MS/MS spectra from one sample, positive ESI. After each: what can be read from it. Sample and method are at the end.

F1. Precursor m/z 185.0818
153.0547, 100.0 C8H9O3+ loss of CH4O; 125.0599, 74.8 C7H9O2+ loss of C2H4O2; 111.0444, 72.7 C6H7O2+ loss of C3H6O2; 123.0807, 67.9 C8H11O+ loss of CH2O3; 153.0911, 45.4; 185.0814, 36.8 C9H13O4+ (precursor); 157.1013, 35.6; 183.1858, 32.0; 165.0911, 29.2; 95.0861, 28.9 C7H11+ loss of C2H2O4; 183.1168, 27.6; 135.0806, 25.0; 111.0808, 24.2 C7H11O+ loss of C2H2O3; 93.0704, 23.9 C7H9+ loss of C2H4O4; 183.1019, 21.6; 183.0807, 20.4; 121.1015, 18.7; 107.0860, 17.6 C8H11+ loss of CH2O4; 125.0964, 16.9; 129.0701, 16.2; 147.0805, 15.9; 109.0652, 15.7 C7H9O+ loss of C2H4O3; 124.0840, 14.9; 124.0760, 14.9; 97.0653, 14.5 C6H9O+ loss of C3H4O3; 81.0705, 13.3 C6H9+ loss of C3H4O4; 79.0549, 12.3 C6H7+ loss of C3H6O4; 137.0961, 12.0; 113.0600, 12.0 C6H9O2+ loss of C3H4O2; 183.0658, 11.9; 95.0496, 11.8 C6H7O+ loss of C3H6O3; 143.0859, 11.8; 135.0442, 11.7 C8H7O2+ loss of CH6O2; 71.0499, 11.5 C4H7O+ loss of C5H6O3; 119.0858, 11.5; 142.0779, 11.5
Annotation?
Ion formula C9H13O4+; adduct and structure open. RT = 4.6 min.
Possible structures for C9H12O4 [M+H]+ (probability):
  0.09 dimethyl 2-ethenylcyclopropane-1,1-dicarboxylate, C=CC1CC1(C(=O)OC)C(=O)OC
  0.06 C=C1COC2(OC)CC(=O)OCC12
  0.05 Luteoxepinone, COC1=CC(=O)OCC(C)=C1CO
  0.80 none of these

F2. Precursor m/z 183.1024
123.0807, 100.0 C8H11O+ loss of C2H4O2; 165.0911, 51.1 C10H13O2+ loss of H2O; 95.0860, 32.3 C7H11+ loss of C3H4O3; 113.9640, 28.5; 183.1015, 25.8 C10H15O3+ (precursor); 147.0805, 23.2 C10H11O+ loss of 2 H2O; 121.1014, 18.4; 125.0599, 15.3 C7H9O2+ loss of C3H6O; 141.9587, 13.9; 119.0858, 12.9 C9H11+ loss of CH2O2 + H2O; 153.0547, 12.3 C8H9O3+ loss of C2H6; 137.0961, 11.3 C9H13O+ loss of CH2O2; 153.0910, 10.4 C9H13O2+ loss of CH2O; 93.0704, 9.9 C7H9+ loss of C3H6O3; 113.0600, 9.9 C6H9O2+ loss of C4H6O; 135.0805, 9.3 C9H11O+ loss of CH4O2; 155.0854, 8.6; 111.0444, 8.6 C6H7O2+ loss of C4H8O; 124.0760, 8.2; 109.0651, 7.8 C7H9O+ loss of C3H6O2; 151.0754, 7.4 C9H11O2+ loss of CH4O; 95.0496, 7.1 C6H7O+ loss of C4H8O2; 107.0859, 6.7 C8H11+ loss of C2H4O3; 181.0858, 6.7; 124.0839, 6.7; 99.0445, 6.6 C5H7O2+ loss of C5H8O; 109.1015, 6.3 C8H13+ loss of C2H2O3; 123.0444, 6.2 C7H7O2+ loss of C3H8O; 181.0975, 6.0; 111.0808, 5.8 C7H11O+ loss of C3H4O2; 105.0702, 5.6 C8H9+ loss of C2H6O3; 159.9692, 5.6; 166.0944, 5.3; 157.1014, 5.2; 71.0498, 5.1 C4H7O+ loss of C6H8O2; 79.0549, 4.9 C6H7+ loss of C4H8O3
Annotation?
Ion formula C10H15O3+; adduct and structure open. RT = 4.6 min

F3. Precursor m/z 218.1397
155.1067, 100.0 C9H15O2+ loss of CH5NO2; 198.9503, 50.0; 200.9482, 48.2; 201.1121, 17.7 C10H17O4+ loss of NH3; 97.0653, 17.5 C6H9O+ loss of C4H11NO3; 156.1101, 8.1; 159.0805, 7.9; 173.0962, 7.8; 113.0964, 7.6 C7H13O+ loss of C3H7NO3; 95.0860, 6.3 C7H11+ loss of C3H9NO4; 157.1013, 6.3; 171.1169, 6.0; 145.1013, 5.9; 189.0912, 5.8; 167.0704, 5.6; 131.0857, 5.3; 143.0704, 4.5 C7H11O3+ loss of C3H9NO; 143.0857, 4.2; 171.0804, 4.2; 199.9539, 3.9; 151.0756, 3.8; 159.1169, 3.8; 175.0755, 3.7; 191.1068, 3.7; 145.0650, 3.6; 173.1326, 3.6; 115.0757, 3.3; 201.0913, 3.3; 161.0961, 3.3; 177.0911, 3.3; 191.0707, 3.3; 147.0807, 3.2
Annotation?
C10H20NO4+; most likely C10H16O4 as [M+NH4]+. No structure assigned. RT = 4.6 min

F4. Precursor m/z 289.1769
146.1176, 100.0 C7H16NO2+ loss of C6H9NO3; 86.0970, 82.6 C5H12N+; 84.0450, 25.1 C4H6NO+; 289.1757, 19.4 C13H25N2O5+ (precursor); 272.1492, 15.1 C13H22NO5+ loss of NH3; 144.0656, 14.5 C6H10NO3+ loss of C7H15NO2; 212.1282, 9.5 C11H18NO3+ loss of C2H7NO2; 147.1209, 6.5; 87.1003, 3.8; 116.0709, 3.2
Identity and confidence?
C13H25N2O5+; most likely C13H24N2O5 as [M+H]+. No structure assigned. RT = 4.6 min.
Possible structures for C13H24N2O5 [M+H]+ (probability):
  0.13 COC(=O)C(N)CCC(=O)NC(CC(C)C)C(=O)OC (in silico)
  0.87 none of these

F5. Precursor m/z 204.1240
187.0965, 100.0 C9H15O4+ loss of NH3; 137.0598, 96.0 C8H9O2+ loss of CH9NO2; 141.0911, 92.4 C8H13O2+ loss of CH5NO2; 169.0860, 43.0 C9H13O3+ loss of H2O + NH3; 159.1169, 22.5; 109.0652, 22.0 C7H9O+ loss of C2H9NO3; 145.1013, 19.5; 127.0756, 18.6 C7H11O2+ loss of C2H7NO2; 157.1013, 18.3; 159.0806, 16.6; 131.0857, 15.9; 202.1590, 15.5; 175.0755, 15.4; 175.1119, 15.3; 143.0857, 15.2; 161.0962, 13.4; 145.0650, 13.0; 177.0912, 12.2; 81.0705, 10.5 C6H9+ loss of C3H9NO4; 119.0858, 9.4; 147.0805, 9.1; 188.0999, 9.0; 202.1424, 8.5; 133.1013, 8.4; 173.0810, 8.2 C8H13O4+ loss of CH5N; 105.0703, 8.2 C8H9+ loss of CH9NO4; 129.0701, 8.0; 202.1226, 7.9; 117.0702, 7.8; 163.0753, 7.7; 185.0962, 7.7; 149.0235, 7.5; 142.0945, 7.2; 155.0703, 7.2 C8H11O3+ loss of CH7NO; 135.0806, 7.1; 138.0631, 7.1
Best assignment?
C9H18NO4+; most likely C9H14O4 as [M+NH4]+. No structure assigned. RT = 4.6 min

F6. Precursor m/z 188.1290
125.0964, 100.0 C8H13O+ loss of CH5NO2; 83.0861, 90.1 C6H11+ loss of C3H7NO3; 111.0808, 75.0 C7H11O+ loss of C2H7NO2; 153.0911, 58.0 C9H13O2+ loss of H2O + NH3; 171.1017, 50.7 C9H15O3+ loss of NH3; 141.0911, 37.3 C8H13O2+ loss of CH5NO; 137.0598, 33.9; 109.0652, 25.6 C7H9O+ loss of C2H9NO2; 159.0806, 22.0; 127.0756, 19.9 C7H11O2+ loss of C2H7NO; 55.0550, 18.0 C4H7+ loss of C5H11NO3; 81.0705, 17.0 C6H9+ loss of C3H9NO3; 161.0963, 15.7; 93.0704, 15.3 C7H9+ loss of C2H9NO3; 143.0857, 14.5; 159.1169, 12.5; 69.0706, 12.3 C5H9+ loss of C4H9NO3; 145.1014, 12.2; 107.0859, 10.8 C8H11+ loss of CH7NO3; 131.0857, 10.7; 113.0602, 9.5 C6H9O2+ loss of C3H9NO; 149.0234, 8.9; 147.0807, 8.2; 169.0862, 8.0; 161.0599, 7.9; 126.0996, 6.8; 129.0701, 6.6; 171.0806, 6.4; 133.0650, 6.3; 119.0857, 6.3; 105.0703, 6.2 C8H9+ loss of CH9NO3; 99.0809, 6.2 C6H11O+ loss of C3H7NO2; 91.0548, 5.8 C7H7+ loss of C2H11NO3; 84.0895, 5.7; 133.1015, 5.5; 145.0645, 5.5
What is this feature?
C9H18NO3+; most likely C9H14O3 as [M+NH4]+. No structure assigned. RT = 4.7 min

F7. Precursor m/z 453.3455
453.3439, 100.0 C24H45N4O4+ (precursor); 435.3333, 26.0 C24H43N4O3+ loss of H2O; 210.1490, 18.9 C12H20NO2+; 209.1650, 17.8 C12H21N2O+; 100.1126, 13.7 C6H14N+; 226.1913, 7.0 C12H24N3O+; 336.2278, 6.5 C18H30N3O3+ loss of C6H15NO; 436.3364, 5.7; 326.2800, 5.2 C18H36N3O2+ loss of C6H9NO2; 419.1310, 3.8; 391.1398, 3.2; 182.1540, 3.1 C11H20NO+; 435.1303, 2.9; 434.1475, 2.6; 417.1558, 2.6; 437.1463, 2.6; 373.1292, 2.4; 315.1232, 2.3; 420.1324, 2.3; 419.1703, 2.3; 359.1117, 2.2; 437.1829, 2.2; 191.0708, 2.2 C11H11O3+; 435.1670, 2.2; 111.0444, 2.1 C6H7O2+; 83.0497, 2.0 C5H7O+; 128.0709, 2.0 C6H10NO2+; 401.1225, 2.0; 215.1072, 1.9 C14H15O2+; 417.1198, 1.9; 375.1075, 1.9; 376.1385, 1.9; 239.1069, 1.8 C16H15O2+; 341.1026, 1.8; 149.0599, 1.8 C9H9O2+; 329.1390, 1.8
Identity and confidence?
Ion formula C24H45N4O4+; adduct and structure open. RT = 4.7 min

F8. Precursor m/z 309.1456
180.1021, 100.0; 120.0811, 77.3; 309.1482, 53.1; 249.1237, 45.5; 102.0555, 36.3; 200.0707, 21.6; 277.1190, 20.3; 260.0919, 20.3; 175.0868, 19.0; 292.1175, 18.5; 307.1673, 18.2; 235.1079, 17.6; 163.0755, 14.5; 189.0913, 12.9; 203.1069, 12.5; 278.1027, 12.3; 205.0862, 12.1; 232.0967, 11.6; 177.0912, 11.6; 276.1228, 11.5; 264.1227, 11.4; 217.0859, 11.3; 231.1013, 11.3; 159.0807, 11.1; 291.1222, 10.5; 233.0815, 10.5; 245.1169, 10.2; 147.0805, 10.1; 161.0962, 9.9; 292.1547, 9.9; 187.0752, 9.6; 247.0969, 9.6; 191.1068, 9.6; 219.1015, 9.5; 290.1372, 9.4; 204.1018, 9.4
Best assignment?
Unassigned. RT = 4.7 min

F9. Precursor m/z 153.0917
111.0808, 100.0 C7H11O+ loss of C2H2O; 93.0704, 94.8 C7H9+ loss of C2H4O2; 153.0911, 46.8 C9H13O2+ (precursor); 107.0860, 24.4 C8H11+ loss of CH2O2; 113.9640, 23.7; 151.0756, 17.9; 135.0806, 17.1 C9H11O+ loss of H2O; 95.0497, 16.1 C6H7O+ loss of C3H6O; 109.0652, 13.5 C7H9O+ loss of C2H4O; 79.0549, 13.2 C6H7+ loss of C3H6O2; 97.0653, 9.7 C6H9O+ loss of C3H4O; 95.0860, 9.6 C7H11+ loss of C2H2O2; 125.0600, 9.5 C7H9O2+ loss of C2H4; 91.0548, 8.1 C7H7+ loss of C2H6O2; 81.0705, 7.9 C6H9+ loss of C3H4O2; 125.0964, 7.8 C8H13O+ loss of CO; 67.0549, 7.8 C5H7+ loss of C4H6O2; 123.0808, 7.6 C8H11O+ loss of CH2O; 111.0445, 7.5 C6H7O2+ loss of C3H6; 121.0651, 7.4 C8H9O+ loss of CH4O; 72.9378, 7.3; 151.1120, 7.0; 112.0841, 7.0; 94.0738, 6.2; 109.1016, 6.1 C8H13+ loss of CO2; 135.0443, 6.1; 105.0704, 5.9 C8H9+ loss of CH4O2; 107.0496, 5.3 C7H7O+ loss of C2H6O; 55.0186, 4.8 C3H3O+ loss of C6H10O; 123.0443, 4.8 C7H7O2+ loss of C2H6; 133.0650, 4.0; 151.0393, 3.7; 69.0342, 3.5; 110.0605, 3.4; 127.0757, 3.3; 124.0759, 3.3
Annotation?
Ion formula C9H13O2+; adduct and structure open. RT = 4.7 min

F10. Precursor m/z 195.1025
195.1018, 100.0 C11H15O3+ (precursor); 149.0962, 41.4 C10H13O+ loss of CH2O2; 135.0806, 29.1 C9H11O+ loss of C2H4O2; 177.0912, 28.8 C11H13O2+ loss of H2O; 193.0862, 13.6; 178.1228, 12.8; 107.0860, 12.2 C8H11+ loss of C3H4O3; 85.0290, 11.5 C4H5O2+ loss of C7H10O; 121.0651, 8.9 C8H9O+ loss of C3H6O2; 93.0704, 8.7 C7H9+ loss of C4H6O3; 154.0500, 8.5; 105.0703, 8.3 C8H9+ loss of C3H6O3; 95.0497, 7.8 C6H7O+ loss of C5H8O2; 131.0857, 7.6 C10H11+ loss of CH2O2 + H2O; 137.0598, 7.5 C8H9O2+ loss of C3H6O; 151.0755, 7.4 C9H11O2+ loss of C2H4O; 136.0758, 7.3; 135.0442, 6.9 C8H7O2+ loss of C3H8O; 121.1014, 6.6; 153.0912, 6.6 C9H13O2+ loss of C2H2O; 133.0650, 6.2 C9H9O+ loss of C2H6O2; 109.0652, 6.0 C7H9O+ loss of C4H6O2; 163.0755, 5.8 C10H11O2+ loss of CH4O; 164.0706, 5.7; 166.1228, 5.1; 149.0599, 5.0 C9H9O2+ loss of C2H6O; 133.1013, 5.0 C10H13+ loss of CH2O3; 176.0709, 4.9; 119.0858, 4.6 C9H11+ loss of C2H4O3; 193.1226, 4.4; 91.0547, 4.3 C7H7+ loss of C4H8O3; 123.0807, 4.3 C8H11O+ loss of C3H4O2; 179.1067, 4.2; 193.1009, 4.2; 150.0997, 4.2; 79.0549, 4.2 C6H7+ loss of C5H8O3
What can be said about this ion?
Ion formula C11H15O3+; adduct and structure open. RT = 4.7 min

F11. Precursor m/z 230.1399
195.1017, 100.0 C11H15O3+ loss of H2O + NH3; 213.1123, 76.6 C11H17O4+ loss of NH3; 177.0912, 48.1 C11H13O2+ loss of 2 H2O + NH3; 149.0963, 12.3 C10H13O+ loss of CH7NO3; 196.1051, 11.7; 169.0861, 10.2 C9H13O3+ loss of C2H7NO; 185.0963, 10.0; 214.1154, 8.8; 201.0912, 8.1; 230.1388, 7.9 C11H20NO4+ (precursor); 159.0806, 7.9 C11H11O+ loss of H9NO3; 157.1014, 7.8; 171.0806, 7.3; 171.1169, 6.6; 131.0857, 6.3 C10H11+ loss of CH9NO4; 183.1169, 6.2; 203.1069, 6.1; 185.1326, 5.9; 107.0860, 5.8 C8H11+ loss of C3H9NO4; 178.0944, 5.7; 169.1012, 5.6; 143.0857, 5.5; 151.0754, 5.5 C9H11O2+ loss of C2H9NO2; 167.1068, 5.2 C10H15O2+ loss of CH5NO2; 187.1119, 5.1; 203.0705, 4.8; 155.0703, 4.8 C8H11O3+ loss of C3H9NO; 173.0964, 4.8; 197.0812, 4.6; 179.0705, 4.6; 189.0913, 4.5; 201.1277, 4.4; 109.0652, 4.3 C7H9O+ loss of C4H11NO3; 213.0917, 4.3; 135.0806, 4.3 C9H11O+ loss of C2H9NO3; 187.0755, 4.2
What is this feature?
C11H20NO4+; most likely C11H16O4 as [M+NH4]+. No structure assigned. RT = 4.7 min

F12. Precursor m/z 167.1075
109.0652, 100.0 C7H9O+ loss of C3H6O; 95.0496, 98.5 C6H7O+ loss of C4H8O; 107.0860, 13.9 C8H11+ loss of C2H4O2; 167.1067, 13.7 C10H15O2+ (precursor); 139.0754, 11.2 C8H11O2+ loss of C2H4; 138.0914, 10.4; 99.0445, 8.2 C5H7O2+ loss of C5H8; 84.9603, 6.9; 149.0962, 6.4 C10H13O+ loss of H2O; 165.1468, 6.2; 107.0496, 6.1 C7H7O+ loss of C3H8O; 96.0530, 6.0; 121.0651, 6.0 C8H9O+ loss of C2H6O; 110.0685, 5.6; 93.0704, 5.4 C7H9+ loss of C3H6O2; 121.1014, 4.8; 165.0911, 4.6; 138.0550, 4.5; 123.0807, 4.4 C8H11O+ loss of C2H4O; 165.0699, 4.2; 125.0599, 3.6; 95.0860, 3.2; 79.0548, 3.1; 105.0703, 3.1
What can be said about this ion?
Ion formula C10H15O2+; adduct and structure open. RT = 4.7 min

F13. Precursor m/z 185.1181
95.0496, 100.0 C6H7O+ loss of C4H10O2; 109.0652, 96.8 C7H9O+ loss of C3H8O2; 167.1068, 25.0 C10H15O2+ loss of H2O; 157.1013, 12.3; 183.1169, 11.9; 125.0599, 11.4 C7H9O2+ loss of C3H8O; 124.0759, 10.3; 153.0911, 8.9 C9H13O2+ loss of CH4O; 126.0916, 8.5; 185.1169, 7.7 C10H17O3+ (precursor); 183.0807, 7.5; 183.1018, 7.2; 123.0807, 7.0 C8H11O+ loss of C2H6O2; 153.0548, 6.8; 111.0444, 6.5 C6H7O2+ loss of C4H10O; 129.0701, 6.3; 110.0685, 6.3; 125.0963, 6.1 C8H13O+ loss of C2H4O2; 96.0530, 6.0; 159.0806, 5.2; 157.0649, 5.2; 142.0780, 5.2; 97.0653, 5.1 C6H9O+ loss of C4H8O2; 99.0445, 5.1 C5H7O2+ loss of C5H10O; 137.0961, 4.7 C9H13O+ loss of CH4O2; 143.0858, 4.4; 139.0755, 4.2 C8H11O2+ loss of C2H6O; 95.0860, 4.1 C7H11+ loss of C3H6O3; 165.0912, 4.0; 81.0705, 3.9; 107.0859, 3.9; 109.1015, 3.8; 67.0549, 3.7; 131.0856, 3.7; 135.0441, 3.6; 155.0857, 3.5
Identity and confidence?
Ion formula C10H17O3+; adduct and structure open. RT = 4.7 min

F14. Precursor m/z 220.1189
111.0444, 100.0 C6H7O2+ loss of C3H11NO3; 171.0653, 99.8 C8H11O4+ loss of CH7NO; 143.0704, 85.4 C7H11O3+ loss of C2H7NO2; 218.1905, 11.2; 159.0805, 11.2; 201.0548, 9.5; 173.0963, 9.1; 161.0598, 8.6; 161.0961, 8.5; 172.0686, 8.0; 177.0912, 7.9; 147.0806, 7.4; 191.1068, 7.3; 131.0857, 7.2; 175.0754, 6.9; 175.1119, 6.8; 112.0477, 6.6; 201.0910, 6.5; 145.1013, 6.2; 119.0858, 6.2; 159.1169, 5.9; 144.0737, 5.6; 191.0704, 5.2; 133.1013, 4.9; 133.0649, 4.7; 203.0705, 4.6; 105.0703, 4.5 C8H9+ loss of CH9NO5; 193.0864, 4.3; 134.0602, 4.1; 179.1069, 3.9; 173.0598, 3.7; 203.1067, 3.6; 218.1166, 3.6; 145.0650, 3.5; 149.0963, 3.3; 147.1169, 3.2
Annotation?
Ion formula C9H18NO5+; adduct and structure open. Another ion of the same compound would help confirm this. RT = 4.7 min

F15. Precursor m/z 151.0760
151.0754, 100.0 C9H11O2+ (precursor); 81.0341, 68.1 C5H5O+ loss of C4H6O; 105.0703, 15.2 C8H9+ loss of CH2O2; 123.0807, 14.2 C8H11O+ loss of CO; 109.0652, 14.2 C7H9O+ loss of C2H2O; 149.0963, 11.4; 107.0495, 11.3 C7H7O+ loss of C2H4O; 149.0235, 8.1; 133.0649, 7.7 C9H9O+ loss of H2O; 95.0860, 7.3 C7H11+ loss of C2O2; 107.0859, 6.7 C8H11+ loss of CO2; 93.0704, 6.4 C7H9+ loss of C2H2O2; 79.0549, 5.1 C6H7+ loss of C3H4O2; 81.0705, 4.7 C6H9+ loss of C3H2O2; 91.0548, 4.6 C7H7+ loss of C2H4O2; 149.0598, 4.5; 95.0497, 3.8 C6H7O+ loss of C3H4O; 82.0375, 3.5; 121.0651, 2.8 C8H9O+ loss of CH2O; 67.0549, 2.7; 121.1014, 2.7; 111.0445, 2.6; 55.0186, 2.4; 125.0599, 2.1; 85.0290, 2.1
Best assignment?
Ion formula C9H11O2+; adduct and structure open. RT = 4.8 min

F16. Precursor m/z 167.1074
107.0496, 100.0 C7H7O+ loss of C3H8O; 107.0860, 89.8 C8H11+ loss of C2H4O2; 167.1068, 81.3 C10H15O2+ (precursor); 149.0963, 74.9 C10H13O+ loss of H2O; 109.0652, 45.4 C7H9O+ loss of C3H6O; 121.1015, 38.5; 139.0391, 36.8; 83.0498, 19.2 C5H7O+ loss of C5H8O; 95.0497, 19.0 C6H7O+ loss of C4H8O; 84.9603, 18.8; 93.0704, 17.1 C7H9+ loss of C3H6O2; 165.0699, 14.6; 111.0444, 13.7 C6H7O2+ loss of C4H8; 165.0911, 13.6; 123.0807, 11.2 C8H11O+ loss of C2H4O; 67.0549, 11.1 C5H7+ loss of C5H8O2; 139.0755, 10.8 C8H11O2+ loss of C2H4; 121.0651, 10.5 C8H9O+ loss of C2H6O; 125.0599, 10.1 C7H9O2+ loss of C3H6; 105.0703, 9.4 C8H9+ loss of C2H6O2; 79.0549, 9.0 C6H7+ loss of C4H8O2; 137.0962, 8.4 C9H13O+ loss of CH2O; 81.0705, 8.4 C6H9+ loss of C4H6O2; 165.1468, 7.5; 150.0996, 7.4; 95.0860, 7.1 C7H11+ loss of C3H4O2; 138.0915, 7.1; 137.0599, 7.0 C8H9O2+ loss of C2H6; 165.0549, 7.0; 149.0599, 6.8; 108.0893, 6.8; 108.0529, 6.5; 135.0442, 6.3; 119.0858, 6.1 C9H11+ loss of CH4O2; 131.0856, 5.8 C10H11+ loss of 2 H2O; 91.0548, 5.7 C7H7+ loss of C3H8O2
Identity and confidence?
Ion formula C10H15O2+; adduct and structure open. RT = 4.8 min

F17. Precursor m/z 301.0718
301.0705, 100.0 C16H13O6+ (precursor); 286.0471, 11.2 C15H10O6+•; 287.0506, 1.6; 299.2408, 0.6
Identity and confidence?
Ion formula C16H13O6+; adduct and structure open. Likely class: Flavonoids. RT = 4.8 min

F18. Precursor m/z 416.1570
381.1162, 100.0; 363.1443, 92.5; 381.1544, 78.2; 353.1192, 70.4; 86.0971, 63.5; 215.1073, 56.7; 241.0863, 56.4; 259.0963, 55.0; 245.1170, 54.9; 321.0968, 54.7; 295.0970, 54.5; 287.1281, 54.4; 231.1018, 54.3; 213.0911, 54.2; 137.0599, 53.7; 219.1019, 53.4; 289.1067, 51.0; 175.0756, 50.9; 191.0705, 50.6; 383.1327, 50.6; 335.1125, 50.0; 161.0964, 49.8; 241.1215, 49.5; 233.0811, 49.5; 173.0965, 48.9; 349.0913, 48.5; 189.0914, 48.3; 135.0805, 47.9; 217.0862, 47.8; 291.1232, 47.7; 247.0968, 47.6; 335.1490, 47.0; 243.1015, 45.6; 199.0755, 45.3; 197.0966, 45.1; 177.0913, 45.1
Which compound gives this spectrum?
Unassigned. RT = 4.8 min

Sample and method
Listed for the study as a whole: Synechococcus, environmental samples
Mass spectrometer: Q Exactive HF-X
Preparation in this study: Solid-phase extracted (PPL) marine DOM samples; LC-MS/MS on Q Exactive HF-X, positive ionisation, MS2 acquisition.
Method: positive mode, MS2, Q Exactive HF-X
Title: DOM Interlab-LCMS 2021 - lab 18
